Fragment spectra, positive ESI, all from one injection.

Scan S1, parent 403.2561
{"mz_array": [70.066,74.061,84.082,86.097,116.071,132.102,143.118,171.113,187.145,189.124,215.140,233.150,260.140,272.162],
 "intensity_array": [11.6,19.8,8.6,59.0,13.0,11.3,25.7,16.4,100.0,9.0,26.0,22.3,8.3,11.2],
 "assignment": ["C4H8N+","C3H8NO+","C5H10N+","C5H12N+","C5H10NO2+","C6H14NO2+","C7H15N2O+","C8H15N2O2+","C9H19N2O2+","C8H17N2O3+","C10H19N2O3+","C10H21N2O4+","","C12H22N3O4+"]}
Assignment: Likely formula C18H34N4O6 ([M+H]+, ion C18H35N4O6+). tR 9.8 min.

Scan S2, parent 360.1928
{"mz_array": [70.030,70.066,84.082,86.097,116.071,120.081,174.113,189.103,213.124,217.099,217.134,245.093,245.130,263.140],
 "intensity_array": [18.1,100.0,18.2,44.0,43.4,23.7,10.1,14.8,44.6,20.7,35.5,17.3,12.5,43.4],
 "assignment": ["C3H4NO+","C4H8N+","C5H10N+","C5H12N+","C5H10NO2+","C8H10N+","C8H16NO3+","C11H13N2O+","C10H17N2O3+","C12H13N2O2+","C13H17N2O+","C13H13N2O3+","C14H17N2O2+","C14H19N2O3+ (loss of C5H7NO)"]}
Assignment: Likely formula C19H25N3O4 ([M+H]+, ion C19H26N3O4+). tR 9.8 min.
Chance of each structure for C19H25N3O4 [M+H]+: Phe-Pro-Pro, NC(Cc1ccccc1)C(=O)N1CCCC1C(=O)N1CCCC1C(=O)O, p=0.14; Pro-Phe-Pro, O=C(NC(Cc1ccccc1)C(=O)N1CCCC1C(=O)O)C1CCCN1, p=0.08; something else, p=0.78

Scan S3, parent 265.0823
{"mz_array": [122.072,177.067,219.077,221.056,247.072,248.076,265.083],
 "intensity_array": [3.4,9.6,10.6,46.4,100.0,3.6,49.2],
 "assignment": ["","C9H9N2O2+ (loss of C3H4O3)","C11H11N2O3+ (loss of CH2O2)","C10H9N2O4+ (loss of C2H4O)","C12H11N2O4+ (loss of H2O)","","precursor"]}
Assignment: Likely formula C12H12N2O5 ([M+H]+, ion C12H13N2O5+). tR 9.8 min.
Chance of each structure for C12H12N2O5 [M+H]+: temodox, Cc1c(C(=O)OCCO)[n+]([O-])c2ccccc2[n+]1[O-], p=0.34; something else, p=0.66

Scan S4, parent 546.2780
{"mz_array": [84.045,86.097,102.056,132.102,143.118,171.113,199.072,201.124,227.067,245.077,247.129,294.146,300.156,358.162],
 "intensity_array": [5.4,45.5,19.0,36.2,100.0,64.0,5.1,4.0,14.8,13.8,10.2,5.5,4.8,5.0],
 "assignment": ["C4H6NO+","C5H12N+","C4H8NO2+","C6H14NO2+","C7H15N2O+","C8H15N2O2+","C8H11N2O4+","","C9H11N2O5+","C9H13N2O6+","C10H19N2O5+","C14H20N3O4+","C13H22N3O5+","C15H24N3O7+"]}
Assignment: Likely formula C23H39N5O10 ([M+H]+, ion C23H40N5O10+). tR 9.9 min.

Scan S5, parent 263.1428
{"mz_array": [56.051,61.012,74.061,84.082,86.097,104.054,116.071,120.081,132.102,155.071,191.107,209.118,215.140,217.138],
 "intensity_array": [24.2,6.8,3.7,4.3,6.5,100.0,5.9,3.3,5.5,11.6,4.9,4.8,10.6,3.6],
 "assignment": ["C3H6N+","C2H5S+","C3H8NO+","","C5H12N+","C4H10NS+","C5H10NO2+","C8H10N+","C6H14NO2+","","","","C10H19N2O3+ (loss of CH4S)","C10H21N2OS+ (loss of CH2O2)"]}
Assignment: [M+H]+ of Met-Leu (C11H22N2O3S); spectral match. CSCCC(N)C(=O)NC(CC(C)C)C(=O)O Isomers are not excluded. Belongs to Organic acids and derivatives > Carboxylic acids and derivatives. tR 9.9 min.

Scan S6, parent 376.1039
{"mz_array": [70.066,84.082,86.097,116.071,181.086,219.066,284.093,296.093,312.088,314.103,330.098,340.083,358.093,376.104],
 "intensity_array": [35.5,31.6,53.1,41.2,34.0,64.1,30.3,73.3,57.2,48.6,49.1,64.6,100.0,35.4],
 "assignment": ["C4H8N+","C5H10N+","","C5H10NO2+","C10H13O3+","C12H11O4+","C16H14NO4+ (loss of C2H4O4)","C17H14NO4+ (loss of CH4O4)","C17H14NO5+ (loss of CH2O2 + H2O)","C17H16NO5+ (loss of CH2O3)","C17H16NO6+ (loss of CH2O2)","C18H14NO6+ (loss of 2 H2O)","C18H16NO7+ (loss of H2O)","precursor"]}
Assignment: The ion is C18H18NO8+. tR 9.9 min.

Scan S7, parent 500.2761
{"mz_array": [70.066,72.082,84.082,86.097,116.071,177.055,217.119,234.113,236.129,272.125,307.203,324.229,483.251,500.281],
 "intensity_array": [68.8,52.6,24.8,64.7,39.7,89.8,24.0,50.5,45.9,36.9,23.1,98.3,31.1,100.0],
 "assignment": ["C4H8N+","C4H10N+","C5H10N+","C5H12N+","C5H10NO2+","C10H9O3+","C9H17N2O4+","C13H16NO3+","C13H18NO3+","C11H18N3O5+","C17H27N2O3+","C17H30N3O3+","C27H35N2O6+ (loss of NH3)","precursor"]}
Assignment: Likely formula C27H37N3O6 ([M+H]+, ion C27H38N3O6+). tR 9.9 min.

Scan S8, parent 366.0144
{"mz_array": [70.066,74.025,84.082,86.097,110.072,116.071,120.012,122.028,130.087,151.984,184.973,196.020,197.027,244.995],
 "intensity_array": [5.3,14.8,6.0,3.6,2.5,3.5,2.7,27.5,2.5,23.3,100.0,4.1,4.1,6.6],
 "assignment": ["C4H8N+","C2H4NO2+","","","","","","C3H8NO2S+","","C3H6NO2S2+","C7H5O2S2+","","","C12H6ClN2S+"]}
Assignment: Formula only (level 4): ion C15H13ClN3O2S2+; adduct uncertain. tR 9.9 min.

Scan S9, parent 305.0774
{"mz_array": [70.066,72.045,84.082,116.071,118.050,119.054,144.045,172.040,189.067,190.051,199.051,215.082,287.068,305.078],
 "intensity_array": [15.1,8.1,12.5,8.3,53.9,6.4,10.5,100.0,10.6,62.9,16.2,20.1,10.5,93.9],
 "assignment": ["C4H8N+","C3H6NO+","","","C4H8NO3+","","C9H6NO+","C10H6NO2+","C10H9N2O2+","C10H8NO3+","C11H7N2O2+","C12H11N2O2+ (loss of C2H2O4)","C14H11N2O5+ (loss of H2O)","precursor"]}
Assignment: Likely formula C14H12N2O6 ([M+H]+, ion C14H13N2O6+). Class: Carboxylic acids and derivatives. tR 9.9 min.
Chance of each structure for C14H12N2O6 [M+H]+: 2-(2-oxo-1,2-dihydroquinoline-4-carboxamido)succinic acid, O=C(O)CC(NC(=O)c1cc(O)nc2ccccc12)C(=O)O, p=0.17; something else, p=0.83

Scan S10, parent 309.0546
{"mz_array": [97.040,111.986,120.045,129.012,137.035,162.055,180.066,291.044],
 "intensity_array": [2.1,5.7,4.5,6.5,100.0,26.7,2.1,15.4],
 "assignment": ["","C4H2NOS+","C7H6NO+","C4H5N2OS+","C6H5N2O2+","C9H8NO2+","","C13H11N2O4S+ (loss of H2O)"]}
Assignment: Level 4: C13H13N2O5S+. tR 9.9 min.

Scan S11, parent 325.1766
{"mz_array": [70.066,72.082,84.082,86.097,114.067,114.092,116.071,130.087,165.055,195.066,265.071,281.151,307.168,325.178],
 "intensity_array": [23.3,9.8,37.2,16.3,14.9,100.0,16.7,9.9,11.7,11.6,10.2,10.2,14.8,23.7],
 "assignment": ["C4H8N+","C4H10N+","C5H10N+","C5H12N+","","C6H12NO+","C5H10NO2+","C6H12NO2+","C9H9O3+","C10H11O4+","","C14H21N2O4+ (loss of C2H4O)","C16H23N2O4+ (loss of H2O)","precursor"]}
Assignment: Tentative composition C16H25N2O5+. tR 9.9 min.

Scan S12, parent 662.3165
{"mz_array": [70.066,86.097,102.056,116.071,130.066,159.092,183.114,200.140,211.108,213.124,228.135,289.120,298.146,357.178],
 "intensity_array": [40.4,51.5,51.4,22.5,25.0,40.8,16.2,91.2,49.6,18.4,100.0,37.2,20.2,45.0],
 "assignment": ["C4H8N+","C5H12N+","C4H8NO2+","C5H10NO2+","C9H8N+","C10H11N2+","C9H15N2O2+","C9H18N3O2+","C10H15N2O3+","C10H17N2O3+","C10H18N3O3+","C15H17N2O4+","C18H20NO3+",""]}
Assignment: Likely formula C30H43N7O10 ([M+H]+, ion C30H44N7O10+). Class: Polypeptides. tR 9.9 min.
Chance of each structure for C30H43N7O10 [M+H]+: CC(C)CC(NC(=O)C(N)CC(N)=O)C(=O)NC(CCC(=O)O)C(=O)NC(Cc1c[nH]c2ccccc12)C(=O)NC(C(=O)O)C(C)O (in silico), p=0.15; something else, p=0.85

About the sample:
Organism: Mus musculus
MS platform: Q-Exactive
Study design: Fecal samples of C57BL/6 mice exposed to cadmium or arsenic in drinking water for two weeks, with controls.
Time: 2 weeks exposure
Strain: C57BL/6
Method: nanoLC Q-Exactive positive DDA
Material: feces
Medium: drinking water
Data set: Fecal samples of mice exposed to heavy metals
